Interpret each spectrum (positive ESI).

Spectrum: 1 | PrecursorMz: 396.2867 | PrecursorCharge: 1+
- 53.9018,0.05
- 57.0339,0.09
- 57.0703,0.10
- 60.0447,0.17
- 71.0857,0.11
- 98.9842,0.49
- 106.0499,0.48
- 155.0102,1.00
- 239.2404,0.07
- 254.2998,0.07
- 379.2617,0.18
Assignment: The ion is C19H43NO5P+. It comes off at 445 s.
Fragment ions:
m/z 379.2617 C19H40O5P+ (loss of NH3)
m/z 155.0102 C3H8O5P+
m/z 98.9842 H4O4P+
m/z 71.0857 C5H11+
m/z 57.0703 C4H9+
m/z 57.0339 C3H5O+
Possible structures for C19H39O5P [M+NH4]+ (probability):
17% CCCCCCCCCCCCCCCCOCC1COP(=O)(O)O1
83% not listed

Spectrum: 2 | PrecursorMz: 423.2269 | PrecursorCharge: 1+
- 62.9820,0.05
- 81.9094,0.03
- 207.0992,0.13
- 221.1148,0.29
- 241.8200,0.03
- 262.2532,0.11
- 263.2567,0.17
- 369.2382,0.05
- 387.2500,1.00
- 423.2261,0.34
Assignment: Ion C22H37ClNaO4+, likely [M+Na]+ of C22H37ClO4; structure open. It comes off at 400 s.
Fragment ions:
m/z 423.2261 C22H37ClNaO4+ precursor
m/z 387.2500 C22H36NaO4+ (loss of HCl)
m/z 221.1148 C11H18NaO3+
m/z 207.0992 C10H16NaO3+
Possible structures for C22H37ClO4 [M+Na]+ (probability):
39% nocloprost, CCCCC(C)(C)C(O)C=CC1C(O)CC(Cl)C1CC=CCCCC(=O)O
12% CCC1(C(O)CC=CC2C(O)CC(Cl)C2CCCCCCC(=O)O)CCC1
7% CC(C)=CCC(C)C(O)C=CC1C(O)CC(Cl)C1CCCCCCC(=O)O
5% CCCCC(C)(C)C(O)C=CC1(O)CCC(Cl)C1CC=CCCCC(=O)O
4% CCCCCC(C)(O)C=CC1C(O)CC(Cl)C1CC=CCCCC(=O)OC
33% not listed

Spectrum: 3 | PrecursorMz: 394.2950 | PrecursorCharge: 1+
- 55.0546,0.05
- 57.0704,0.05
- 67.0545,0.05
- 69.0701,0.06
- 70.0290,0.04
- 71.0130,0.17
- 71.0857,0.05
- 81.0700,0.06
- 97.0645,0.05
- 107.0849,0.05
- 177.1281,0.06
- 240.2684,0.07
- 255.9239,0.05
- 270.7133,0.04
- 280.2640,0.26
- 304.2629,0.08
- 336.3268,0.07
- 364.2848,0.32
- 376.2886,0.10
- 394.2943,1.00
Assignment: The ion is C23H40NO4+. It comes off at 413 s.
Fragment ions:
m/z 394.2943 C23H40NO4+ precursor
m/z 364.2848 C22H38NO3+ (loss of CH2O)
m/z 304.2629 C20H34NO+ (loss of C3H6O3)
m/z 280.2640 C18H34NO+ (loss of C5H6O3)
m/z 240.2684 C16H34N+ (loss of C7H6O4)
m/z 177.1281 C12H17O+
m/z 107.0849 C8H11+
m/z 97.0645 C6H9O+
m/z 81.0700 C6H9+
m/z 71.0857 C5H11+
m/z 71.0130 C3H3O2+
m/z 70.0290 C3H4NO+
m/z 69.0701 C5H9+
m/z 67.0545 C5H7+
m/z 57.0704 C4H9+
m/z 55.0546 C4H7+

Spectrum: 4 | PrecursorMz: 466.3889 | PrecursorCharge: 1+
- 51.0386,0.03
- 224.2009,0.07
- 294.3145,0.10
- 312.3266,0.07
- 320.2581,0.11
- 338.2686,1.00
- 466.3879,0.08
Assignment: Tentative composition C28H52NO4+. It comes off at 413 s.
Fragment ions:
m/z 466.3879 C28H52NO4+ precursor
m/z 338.2686 C20H36NO3+ (loss of C8H16O)
m/z 320.2581 C20H34NO2+ (loss of C8H18O2)
m/z 312.3266 C20H42NO+ (loss of C8H10O3)
m/z 294.3145 C20H40N+ (loss of C8H12O4)
m/z 224.2009 C14H26NO+

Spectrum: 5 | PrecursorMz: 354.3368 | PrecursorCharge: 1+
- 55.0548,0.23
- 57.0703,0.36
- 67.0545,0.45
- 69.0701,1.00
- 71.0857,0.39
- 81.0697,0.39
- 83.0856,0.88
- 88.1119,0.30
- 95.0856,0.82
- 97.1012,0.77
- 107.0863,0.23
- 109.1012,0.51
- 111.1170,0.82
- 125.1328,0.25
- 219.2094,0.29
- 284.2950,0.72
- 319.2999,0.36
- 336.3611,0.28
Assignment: The ion is C22H44NO2+. It comes off at 481 s.
Fragment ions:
m/z 319.2999 C22H39O+ (loss of H2O + NH3)
m/z 284.2950 C18H38NO+ (loss of C4H6O)
m/z 125.1328 C9H17+
m/z 111.1170 C8H15+
m/z 109.1012 C8H13+
m/z 107.0863 C8H11+
m/z 97.1012 C7H13+
m/z 95.0856 C7H11+
m/z 88.1119 C5H14N+
m/z 83.0856 C6H11+
m/z 81.0697 C6H9+
m/z 71.0857 C5H11+
m/z 69.0701 C5H9+
m/z 67.0545 C5H7+
m/z 57.0703 C4H9+
m/z 55.0548 C4H7+

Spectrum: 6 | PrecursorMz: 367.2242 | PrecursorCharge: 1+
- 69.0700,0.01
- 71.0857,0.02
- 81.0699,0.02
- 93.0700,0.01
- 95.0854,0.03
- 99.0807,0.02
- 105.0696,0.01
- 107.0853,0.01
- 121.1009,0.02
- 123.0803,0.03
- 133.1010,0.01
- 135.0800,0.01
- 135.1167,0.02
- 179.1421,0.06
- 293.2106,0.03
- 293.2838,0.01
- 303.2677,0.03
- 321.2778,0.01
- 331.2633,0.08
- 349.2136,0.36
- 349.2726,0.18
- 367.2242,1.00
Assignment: The ion is C22H32NaO3+. This ion alone may not settle the call. It comes off at 393 s.
Fragment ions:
m/z 367.2242 C22H32NaO3+ precursor
m/z 349.2136 C22H30NaO2+ (loss of H2O)
m/z 293.2106 C18H29O3+ (loss of C4H3Na)
m/z 179.1421 C12H19O+ (loss of C10H13NaO2)
m/z 135.1167 C10H15+
m/z 123.0803 C8H11O+
m/z 121.1009 C9H13+
m/z 99.0807 C6H11O+
m/z 95.0854 C7H11+
m/z 81.0699 C6H9+
m/z 71.0857 C5H11+

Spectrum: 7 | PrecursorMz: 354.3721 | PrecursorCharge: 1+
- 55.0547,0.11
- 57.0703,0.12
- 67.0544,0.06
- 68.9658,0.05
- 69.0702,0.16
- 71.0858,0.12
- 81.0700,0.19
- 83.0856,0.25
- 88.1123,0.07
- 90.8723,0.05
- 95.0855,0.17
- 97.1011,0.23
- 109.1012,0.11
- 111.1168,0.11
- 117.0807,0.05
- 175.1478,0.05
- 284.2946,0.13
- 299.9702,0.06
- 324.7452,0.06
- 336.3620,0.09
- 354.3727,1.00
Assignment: Formula only (level 4): C23H47NO, [M+H]+. It comes off at 482 s.
Fragment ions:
m/z 354.3727 C23H48NO+ precursor
m/z 336.3620 C23H46N+ (loss of H2O)
m/z 284.2946 C18H38NO+ (loss of C5H10)
m/z 111.1168 C8H15+
m/z 109.1012 C8H13+
m/z 97.1011 C7H13+
m/z 95.0855 C7H11+
m/z 88.1123 C5H14N+
m/z 83.0856 C6H11+
m/z 81.0700 C6H9+
m/z 71.0858 C5H11+
m/z 69.0702 C5H9+
m/z 67.0544 C5H7+
m/z 57.0703 C4H9+
m/z 55.0547 C4H7+

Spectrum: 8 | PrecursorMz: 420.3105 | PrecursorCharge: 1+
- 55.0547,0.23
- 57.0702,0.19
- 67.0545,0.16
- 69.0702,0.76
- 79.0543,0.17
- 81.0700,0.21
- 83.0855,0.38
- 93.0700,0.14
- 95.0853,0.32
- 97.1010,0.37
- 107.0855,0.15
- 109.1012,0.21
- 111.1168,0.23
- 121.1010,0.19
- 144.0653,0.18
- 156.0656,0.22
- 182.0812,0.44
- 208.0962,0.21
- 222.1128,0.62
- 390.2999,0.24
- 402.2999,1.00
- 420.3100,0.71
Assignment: The ion is C25H42NO4+. It comes off at 410 s.
Fragment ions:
m/z 420.3100 C25H42NO4+ precursor
m/z 402.2999 C25H40NO3+ (loss of H2O)
m/z 390.2999 C24H40NO3+ (loss of CH2O)
m/z 222.1128 C12H16NO3+ (loss of C13H26O)
m/z 208.0962 C11H14NO3+
m/z 182.0812 C9H12NO3+
m/z 156.0656 C7H10NO3+
m/z 144.0653 C6H10NO3+
m/z 121.1010 C9H13+
m/z 111.1168 C8H15+
m/z 109.1012 C8H13+
m/z 107.0855 C8H11+
m/z 97.1010 C7H13+
m/z 95.0853 C7H11+
m/z 93.0700 C7H9+
m/z 83.0855 C6H11+
m/z 81.0700 C6H9+
m/z 79.0543 C6H7+
m/z 69.0702 C5H9+
m/z 67.0545 C5H7+
m/z 57.0702 C4H9+
m/z 55.0547 C4H7+

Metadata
Source given for the study: environmental samples
Instrument: Q Exactive
Sample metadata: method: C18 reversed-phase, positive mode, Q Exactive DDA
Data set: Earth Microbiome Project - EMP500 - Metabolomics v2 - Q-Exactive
